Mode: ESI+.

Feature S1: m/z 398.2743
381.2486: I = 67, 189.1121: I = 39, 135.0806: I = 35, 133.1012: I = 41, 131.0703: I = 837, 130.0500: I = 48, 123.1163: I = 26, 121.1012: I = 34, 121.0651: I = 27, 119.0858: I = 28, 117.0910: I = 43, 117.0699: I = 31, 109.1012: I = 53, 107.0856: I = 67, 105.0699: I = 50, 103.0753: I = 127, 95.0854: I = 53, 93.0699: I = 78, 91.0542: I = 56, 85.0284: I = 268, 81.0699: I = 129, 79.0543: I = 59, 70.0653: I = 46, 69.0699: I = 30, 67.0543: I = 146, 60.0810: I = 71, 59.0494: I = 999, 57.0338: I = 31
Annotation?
Ion C18H40NO8+, likely [M+NH4]+ of C18H36O8; structure open. Class: Organooxygen compounds. Eluted at 154 s.
Candidates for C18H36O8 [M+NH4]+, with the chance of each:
  CC(O)COC(C)COC(C)COC(C)COC(C)COC(C)C(=O)O (in silico) 0.20
  CC(O)COC(C)COC(C)COC(C)C(=O)OC(C)COC(C)CO 0.03
  other 0.77
Fragment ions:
  m/z 381.2486 C18H37O8+
  m/z 133.1012 C10H13+
  m/z 131.0703 C6H11O3+
  m/z 117.0910 C6H13O2+
  m/z 109.1012 C8H13+
  m/z 107.0856 C8H11+
  m/z 105.0699 C8H9+
  m/z 103.0753 C5H11O2+
  m/z 95.0854 C7H11+
  m/z 93.0699 C7H9+
  m/z 91.0542 C7H7+
  m/z 85.0284 C4H5O2+
  m/z 81.0699 C6H9+
  m/z 79.0543 C6H7+
  m/z 67.0543 C5H7+
  m/z 59.0494 C3H7O+

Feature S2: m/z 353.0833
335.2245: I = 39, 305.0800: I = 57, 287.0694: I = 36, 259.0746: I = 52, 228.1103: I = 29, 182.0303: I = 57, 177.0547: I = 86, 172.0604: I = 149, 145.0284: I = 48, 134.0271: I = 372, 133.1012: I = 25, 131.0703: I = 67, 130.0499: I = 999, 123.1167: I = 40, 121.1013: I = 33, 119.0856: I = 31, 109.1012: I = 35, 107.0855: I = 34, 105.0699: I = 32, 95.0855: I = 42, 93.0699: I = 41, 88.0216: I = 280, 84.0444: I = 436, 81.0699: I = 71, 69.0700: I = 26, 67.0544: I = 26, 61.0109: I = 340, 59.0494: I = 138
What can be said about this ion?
Ion C12H21N2O6S2+, likely [M+H]+ of C12H20N2O6S2; structure open. Class: Carboxylic acids and derivatives. Eluted at 147 s.
Candidates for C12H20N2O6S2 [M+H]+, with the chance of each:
  CSCSCC(NC(=O)CCC(NC(C)=O)C(=O)O)C(=O)O (in silico) 0.17
  other 0.83
Fragment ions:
  m/z 305.0800 C11H17N2O6S+
  m/z 259.0746 C10H15N2O4S+
  m/z 182.0303 C5H12NO2S2+
  m/z 177.0547 C10H9O3+
  m/z 172.0604 C7H10NO4+
  m/z 145.0284 C9H5O2+
  m/z 134.0271 C4H8NO2S+
  m/z 131.0703 C6H11O3+
  m/z 130.0499 C5H8NO3+
  m/z 95.0855 C7H11+
  m/z 93.0699 C7H9+
  m/z 88.0216 C3H6NS+
  m/z 84.0444 C4H6NO+
  m/z 81.0699 C6H9+
  m/z 61.0109 C2H5S+
  m/z 59.0494 C3H7O+

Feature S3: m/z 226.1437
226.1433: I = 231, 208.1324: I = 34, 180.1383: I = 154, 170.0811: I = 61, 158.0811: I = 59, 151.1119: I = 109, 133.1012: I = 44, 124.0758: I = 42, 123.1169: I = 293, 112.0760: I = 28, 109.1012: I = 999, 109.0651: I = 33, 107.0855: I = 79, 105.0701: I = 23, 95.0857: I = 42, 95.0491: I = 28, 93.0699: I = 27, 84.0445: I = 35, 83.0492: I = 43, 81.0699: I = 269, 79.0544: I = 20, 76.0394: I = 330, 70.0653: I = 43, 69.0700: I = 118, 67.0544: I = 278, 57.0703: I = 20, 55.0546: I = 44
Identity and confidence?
Ion formula C12H20NO3+; adduct and structure open. Class: Carboxylic acids and derivatives. Eluted at 149 s.
Fragment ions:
  m/z 226.1433 C12H20NO3+ (precursor)
  m/z 180.1383 C11H18NO+
  m/z 170.0811 C8H12NO3+
  m/z 158.0811 C7H12NO3+
  m/z 151.1119 C10H15O+
  m/z 133.1012 C10H13+
  m/z 124.0758 C7H10NO+
  m/z 123.1169 C9H15+
  m/z 109.1012 C8H13+
  m/z 107.0855 C8H11+
  m/z 95.0857 C7H11+
  m/z 83.0492 C5H7O+
  m/z 81.0699 C6H9+
  m/z 76.0394 C2H6NO2+
  m/z 70.0653 C4H8N+
  m/z 69.0700 C5H9+
  m/z 67.0544 C5H7+
  m/z 55.0546 C4H7+

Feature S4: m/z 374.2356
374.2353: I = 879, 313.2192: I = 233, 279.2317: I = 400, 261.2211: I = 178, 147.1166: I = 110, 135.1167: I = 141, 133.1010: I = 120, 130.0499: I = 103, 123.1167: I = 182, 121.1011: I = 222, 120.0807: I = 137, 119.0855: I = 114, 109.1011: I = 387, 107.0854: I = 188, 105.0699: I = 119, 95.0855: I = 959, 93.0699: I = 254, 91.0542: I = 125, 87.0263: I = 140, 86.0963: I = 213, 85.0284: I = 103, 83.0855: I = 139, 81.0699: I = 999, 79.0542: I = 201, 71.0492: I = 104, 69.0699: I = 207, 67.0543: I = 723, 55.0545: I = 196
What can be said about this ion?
Level 4: C19H35NO4S | [M+H]+. Eluted at 152 s.
Fragment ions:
  m/z 374.2353 C19H36NO4S+ (precursor)
  m/z 313.2192 C18H33O2S+
  m/z 279.2317 C18H31O2+
  m/z 261.2211 C18H29O+
  m/z 147.1166 C11H15+
  m/z 135.1167 C10H15+
  m/z 133.1010 C10H13+
  m/z 130.0499 C5H8NO3+
  m/z 123.1167 C9H15+
  m/z 121.1011 C9H13+
  m/z 120.0807 C8H10N+
  m/z 119.0855 C9H11+
  m/z 109.1011 C8H13+
  m/z 107.0854 C8H11+
  m/z 105.0699 C8H9+
  m/z 95.0855 C7H11+
  m/z 93.0699 C7H9+
  m/z 91.0542 C7H7+
  m/z 87.0263 C4H7S+
  m/z 86.0963 C5H12N+
  m/z 85.0284 C4H5O2+
  m/z 83.0855 C6H11+
  m/z 81.0699 C6H9+
  m/z 79.0542 C6H7+
  m/z 71.0492 C4H7O+
  m/z 69.0699 C5H9+
  m/z 67.0543 C5H7+
  m/z 55.0545 C4H7+

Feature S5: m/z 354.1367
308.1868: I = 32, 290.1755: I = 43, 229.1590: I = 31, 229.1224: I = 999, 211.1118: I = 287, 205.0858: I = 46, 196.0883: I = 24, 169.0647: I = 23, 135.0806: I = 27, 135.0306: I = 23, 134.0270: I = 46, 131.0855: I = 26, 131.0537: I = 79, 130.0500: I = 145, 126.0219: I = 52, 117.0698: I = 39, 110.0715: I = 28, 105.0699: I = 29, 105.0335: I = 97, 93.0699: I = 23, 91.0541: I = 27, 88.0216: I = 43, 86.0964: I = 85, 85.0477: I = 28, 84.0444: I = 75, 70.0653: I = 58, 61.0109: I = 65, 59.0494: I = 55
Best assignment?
Formula C17H23NO5S ([M+H]+), rings plus double bonds: 7. No structure assigned. Eluted at 146 s.
Fragment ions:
  m/z 290.1755 C17H24NO3+
  m/z 229.1224 C15H17O2+
  m/z 211.1118 C15H15O+
  m/z 205.0858 C12H13O3+
  m/z 134.0270 C4H8NO2S+
  m/z 130.0500 C5H8NO3+
  m/z 126.0219 C2H8NO3S+
  m/z 105.0335 C7H5O+
  m/z 88.0216 C3H6NS+
  m/z 86.0964 C5H12N+
  m/z 84.0444 C4H6NO+
  m/z 70.0653 C4H8N+
  m/z 61.0109 C2H5S+
  m/z 59.0494 C3H7O+

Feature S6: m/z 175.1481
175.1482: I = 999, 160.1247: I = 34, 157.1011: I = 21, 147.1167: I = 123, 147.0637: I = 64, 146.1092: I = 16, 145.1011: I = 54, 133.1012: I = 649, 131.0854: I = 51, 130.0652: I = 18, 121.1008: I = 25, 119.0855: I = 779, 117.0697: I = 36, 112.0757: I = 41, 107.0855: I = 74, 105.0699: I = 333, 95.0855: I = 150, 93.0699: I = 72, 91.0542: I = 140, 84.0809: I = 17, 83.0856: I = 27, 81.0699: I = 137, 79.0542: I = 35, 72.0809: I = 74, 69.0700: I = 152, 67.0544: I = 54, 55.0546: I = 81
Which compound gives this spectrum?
Ion formula C13H19+; adduct and structure open. Eluted at 151 s.
Candidates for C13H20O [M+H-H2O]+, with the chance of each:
  2,5,5-trimethyl-1,3,6,7-tetrahydronaphthalen-2-ol, CC1(O)CC=C2C(=CCCC2(C)C)C1 0.12
  CC1=CC2=CC(O)CC(C)(C)C2CC1 (in silico) 0.03
  other 0.85
Fragment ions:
  m/z 175.1482 C13H19+ (precursor)
  m/z 147.1167 C11H15+
  m/z 145.1011 C11H13+
  m/z 133.1012 C10H13+
  m/z 131.0854 C10H11+
  m/z 119.0855 C9H11+
  m/z 117.0697 C9H9+
  m/z 107.0855 C8H11+
  m/z 105.0699 C8H9+
  m/z 95.0855 C7H11+
  m/z 93.0699 C7H9+
  m/z 91.0542 C7H7+
  m/z 81.0699 C6H9+
  m/z 79.0542 C6H7+
  m/z 69.0700 C5H9+
  m/z 67.0544 C5H7+
  m/z 55.0546 C4H7+

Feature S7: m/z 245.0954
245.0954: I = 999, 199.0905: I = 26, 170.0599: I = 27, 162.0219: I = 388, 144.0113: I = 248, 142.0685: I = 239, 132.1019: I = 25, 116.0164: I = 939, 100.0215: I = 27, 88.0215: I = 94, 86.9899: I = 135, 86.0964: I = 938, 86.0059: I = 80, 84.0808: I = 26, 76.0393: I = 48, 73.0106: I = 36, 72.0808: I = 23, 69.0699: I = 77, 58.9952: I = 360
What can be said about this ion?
Tentative composition C10H17N2O3S+. Class: Carboxylic acids and derivatives. Eluted at 146 s.
Candidates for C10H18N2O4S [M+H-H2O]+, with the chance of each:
  CCCCC(=O)NC(CS)C(=O)NCC(=O)O (in silico) 0.12
  other 0.88
Fragment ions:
  m/z 245.0954 C10H17N2O3S+ (precursor)
  m/z 162.0219 C5H8NO3S+
  m/z 144.0113 C5H6NO2S+
  m/z 142.0685 C7H12NS+
  m/z 116.0164 C4H6NOS+
  m/z 88.0215 C3H6NS+
  m/z 86.9899 C3H3OS+
  m/z 86.0964 C5H12N+
  m/z 86.0059 C3H4NS+
  m/z 76.0393 C2H6NO2+
  m/z 69.0699 C5H9+
  m/z 58.9952 C2H3S+

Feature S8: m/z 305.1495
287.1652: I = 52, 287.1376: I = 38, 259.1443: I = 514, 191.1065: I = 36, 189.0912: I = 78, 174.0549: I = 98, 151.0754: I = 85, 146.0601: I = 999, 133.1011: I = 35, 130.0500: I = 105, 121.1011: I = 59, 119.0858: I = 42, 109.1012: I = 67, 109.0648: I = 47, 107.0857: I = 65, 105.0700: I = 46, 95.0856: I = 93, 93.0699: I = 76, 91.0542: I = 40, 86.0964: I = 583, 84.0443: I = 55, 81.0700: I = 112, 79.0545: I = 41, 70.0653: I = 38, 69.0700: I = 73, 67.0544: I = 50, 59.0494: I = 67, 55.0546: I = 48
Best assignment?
Ion C16H21N2O4+, likely [M+H]+ of C16H20N2O4; structure open. Class: Carboxylic acids and derivatives. Eluted at 150 s.
Candidates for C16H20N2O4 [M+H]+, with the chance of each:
  CCC(C)C(NC(=O)CC1C(=O)Nc2ccccc21)C(=O)O (in silico) 0.12
  other 0.88
Fragment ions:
  m/z 259.1443 C15H19N2O2+
  m/z 189.0912 C12H13O2+
  m/z 174.0549 C10H8NO2+
  m/z 151.0754 C9H11O2+
  m/z 146.0601 C9H8NO+
  m/z 130.0500 C5H8NO3+
  m/z 121.1011 C9H13+
  m/z 119.0858 C9H11+
  m/z 109.1012 C8H13+
  m/z 109.0648 C7H9O+
  m/z 107.0857 C8H11+
  m/z 105.0700 C8H9+
  m/z 95.0856 C7H11+
  m/z 93.0699 C7H9+
  m/z 91.0542 C7H7+
  m/z 86.0964 C5H12N+
  m/z 84.0443 C4H6NO+
  m/z 81.0700 C6H9+
  m/z 79.0545 C6H7+
  m/z 69.0700 C5H9+
  m/z 67.0544 C5H7+
  m/z 59.0494 C3H7O+
  m/z 55.0546 C4H7+

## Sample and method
Source: Mus musculus
MS platform: Q Exactive
Sample: method: C8 reverse phase, positive mode, Q Exactive ddMS2; time: 12 days post infection; treatment: uninfected control; material: small intestine contents
Project: Mice GIMap Small-Intestine Positive
